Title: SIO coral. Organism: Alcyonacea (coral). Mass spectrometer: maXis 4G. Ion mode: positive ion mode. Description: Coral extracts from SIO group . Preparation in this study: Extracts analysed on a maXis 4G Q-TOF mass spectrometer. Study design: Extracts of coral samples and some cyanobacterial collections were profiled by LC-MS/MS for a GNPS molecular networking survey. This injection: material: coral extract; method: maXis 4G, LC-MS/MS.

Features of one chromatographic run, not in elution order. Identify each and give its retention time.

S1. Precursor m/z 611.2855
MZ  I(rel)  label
421.234  96
451.213  44
465.228  191  C29H29N4O2+
466.231  130  C26H32N3O5+
467.236  89  C33H29N3+•
479.246  190  C32H33NO3+•
493.255  46
494.267  165  C33H36NO3+
509.227  55  C31H31N3O4+•
523.233  58  C31H31N4O4+
537.252  88  C34H35NO5+•
538.256  335  C34H36NO5+
539.260  144
540.273  69  C34H38NO5+
551.254  73  C34H35N2O5+
552.255  97
565.281  122  C34H37N4O4+
566.278  63
567.233  62  C33H33N3O6+•
567.293  283  C34H39N4O4+
568.299  156
611.286  999  C35H39N4O6+ precursor
ID: Likely formula C35H38N4O6 ([M+H]+, ion C35H39N4O6+). Elutes at 5.5 min.

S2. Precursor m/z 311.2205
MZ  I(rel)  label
95.083  66
105.069  195  C8H9+
107.086  98
131.086  65
133.099  83
145.100  182  C11H13+
147.117  118  C11H15+
149.094  141
157.101  66  C12H13+
159.116  72  C12H15+
163.110  84  C11H15O+
171.115  64  C13H15+
177.130  95
189.114  100
229.197  81
239.176  96
247.204  130  C17H27O+
257.190  74  C18H25O+
265.214  65  C17H29O2+
275.199  999  C18H27O2+
276.202  181
293.209  171  C18H29O3+
ID: Ion formula C18H31O4+; adduct and structure open. Elutes at 3.0 min.

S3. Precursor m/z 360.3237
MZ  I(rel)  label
103.055  93  C8H7+
105.070  350  C8H9+
106.077  65  C8H10+•
122.099  53
360.325  999  C24H42NO+ precursor
ID: Ion formula C24H42NO+; adduct and structure open. Likely class: Fatty Acyls. Elutes at 8.9 min.

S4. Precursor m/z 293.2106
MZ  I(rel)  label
105.071  115  C8H9+
107.086  77  C8H11+
109.102  67  C8H13+
119.086  61  C9H11+
121.100  70  C9H13+
125.094  95
131.087  163
133.099  135
145.099  117
147.116  112  C11H15+
149.096  127  C10H13O+
159.114  65
161.134  105
163.110  96
171.108  61
177.126  79  C12H17O+
189.112  100
247.204  66  C17H27O+
257.186  107
275.199  999  C18H27O2+
276.205  236
293.209  257  C18H29O3+ precursor
ID: Ion formula C18H29O3+; adduct and structure open. Elutes at 3.0 min.

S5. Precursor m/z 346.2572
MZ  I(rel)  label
91.056  127
107.087  110
109.100  217  C8H13+
119.089  123
133.102  100
149.130  158
151.108  100
155.106  278  C9H15O2+
163.110  127
173.117  825  C9H17O3+
189.115  110
195.136  323
213.147  342  C12H21O3+
215.150  121
257.187  110
269.103  113
275.199  999  C18H27O2+
276.198  166
293.208  321
297.101  102
298.106  123
303.132  131
ID: Ion formula C18H36NO5+; adduct and structure open. Elutes at 3.0 min.
